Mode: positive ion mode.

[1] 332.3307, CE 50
(58.0651 50) (C3H8N+)
(59.0687 14)
(91.0541 100) (C7H7+)
(92.0577 39)
(230.8888 14)
Annotation: Ion formula C23H42N+; adduct and structure open. Likely class: Benzene and substituted derivatives. Elutes at 584 s.

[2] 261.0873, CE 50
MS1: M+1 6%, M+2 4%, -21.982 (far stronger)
(70.0649 1) (C4H8N+)
(84.0807 3) (C5H10N+)
(100.0754 3) (C5H10NO+)
(112.0994 1)
(128.0946 1)
(131.1177 1) (C6H15N2O+)
(143.1176 1) (C7H15N2O+)
(157.1333 8) (C8H17N2O+)
(174.0195 2) (C4H9NNaO3S+)
(261.0876 100) (C8H18N2NaO4S+ (precursor))
Annotation: C8H18N2O4S, seen as [M+Na]+; assigned to 4-(2-Hydroxyethyl)-1-piperazineethanesulfonic acid, O=S(=O)(O)CCN1CCN(CCO)CC1. Likely class: Diazinanes. Elutes at 585 s.
Structure candidates for C8H18N2O4S [M+Na]+, most likely first: 4-(2-Hydroxyethyl)-1-piperazineethanesulfonic acid, O=S(=O)(O)CCN1CCN(CCO)CC1, p=98%; none of these, p=2%

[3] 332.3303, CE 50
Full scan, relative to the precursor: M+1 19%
(58.0650 38) (C3H8N+)
(91.0541 100) (C7H7+)
(240.2683 24) (C16H34N+)
(332.3307 56) (C23H42N+ (precursor))
Annotation: [M]+ of C23H42N: Benzyl-dimethyl-tetradecylammonium, CCCCCCCCCCCCCC[N+](C)(C)Cc1ccccc1, or an isomer much like it. Elutes at 589 s.
Structure candidates for C23H42N [M]+, most likely first: Benzyl-dimethyl-tetradecylammonium, CCCCCCCCCCCCCC[N+](C)(C)Cc1ccccc1, p=97%; none of these, p=3%

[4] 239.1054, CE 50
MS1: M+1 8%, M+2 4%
(70.0650 10) (C4H8N+)
(84.0805 5) (C5H10N+)
(88.0755 12) (C4H10NO+)
(99.0916 4) (C5H11N2+)
(112.0992 5)
(128.0941 3)
(131.1176 23) (C6H15N2O+)
(152.0373 8) (C4H10NO3S+)
(192.0564 3)
(239.1057 100) (C8H19N2O4S+ (precursor))
Annotation: C8H18N2O4S, seen as [M+H]+. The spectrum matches 4-(2-Hydroxyethyl)-1-piperazineethanesulfonic acid, O=S(=O)([O-])CCN1CC[NH+](CCO)CC1 (MSI level 2). Elutes at 589 s.

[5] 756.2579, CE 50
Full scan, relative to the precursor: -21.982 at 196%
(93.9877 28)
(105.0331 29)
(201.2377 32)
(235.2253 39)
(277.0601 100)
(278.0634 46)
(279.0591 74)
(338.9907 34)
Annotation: No annotation. Elutes at 588 s.

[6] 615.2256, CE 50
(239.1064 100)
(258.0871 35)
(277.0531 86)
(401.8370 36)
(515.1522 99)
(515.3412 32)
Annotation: No confident match or formula. Elutes at 585 s.

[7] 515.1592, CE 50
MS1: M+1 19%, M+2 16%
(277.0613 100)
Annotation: Ion formula C16H36KN4O8S2+; adduct and structure open. This ion alone may not settle the call. Elutes at 585 s.

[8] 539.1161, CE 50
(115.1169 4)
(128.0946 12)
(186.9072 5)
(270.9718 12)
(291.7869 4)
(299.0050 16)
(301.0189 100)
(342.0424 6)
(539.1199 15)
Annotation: Unknown. Elutes at 583 s.

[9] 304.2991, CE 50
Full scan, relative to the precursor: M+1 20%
(58.0650 36) (C3H8N+)
(91.0541 100) (C7H7+)
(212.2367 24) (C14H30N+)
(304.2992 48) (C21H38N+ (precursor))
Annotation: [M]+ of C21H38N: Benzododecinium, CCCCCCCCCCCC[N+](C)(C)Cc1ccccc1, or an isomer much like it. Likely class: Benzene and substituted derivatives. Elutes at 588 s.
Structure candidates for C21H38N [M]+, most likely first: Benzododecinium, CCCCCCCCCCCC[N+](C)(C)Cc1ccccc1, p=97%; none of these, p=3%

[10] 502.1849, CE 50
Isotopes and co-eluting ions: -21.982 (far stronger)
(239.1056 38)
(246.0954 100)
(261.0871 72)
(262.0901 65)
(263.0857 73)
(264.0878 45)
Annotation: No confident match or formula. Elutes at 587 s.

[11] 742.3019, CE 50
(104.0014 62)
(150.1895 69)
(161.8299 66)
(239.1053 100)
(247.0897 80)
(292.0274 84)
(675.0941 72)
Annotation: No confident match or formula. Elutes at 586 s.

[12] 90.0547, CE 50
(44.0494 100) (C2H6N+)
(72.0807 14)
(73.0867 7)
(90.0551 15) (C3H8NO2+ (precursor))
Annotation: Ion C3H8NO2+, likely [M+H]+ of C3H7NO2; structure open. Likely class: Carboxylic acids and derivatives. Elutes at 584 s.
Structure candidates for C3H7NO2 [M+H]+, most likely first: Alanine, CC(N)C(=O)O, p=33%; Sarcosine, CNCC(=O)O, p=6%; none of these, p=61%

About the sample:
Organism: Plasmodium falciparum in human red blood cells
Instrument: Thermo Orbitrap Exploris 240
Time: 8 h
Material: red blood cells
Health: infected
Strain: PfD7-GFP
Dose: 41 µM
Sample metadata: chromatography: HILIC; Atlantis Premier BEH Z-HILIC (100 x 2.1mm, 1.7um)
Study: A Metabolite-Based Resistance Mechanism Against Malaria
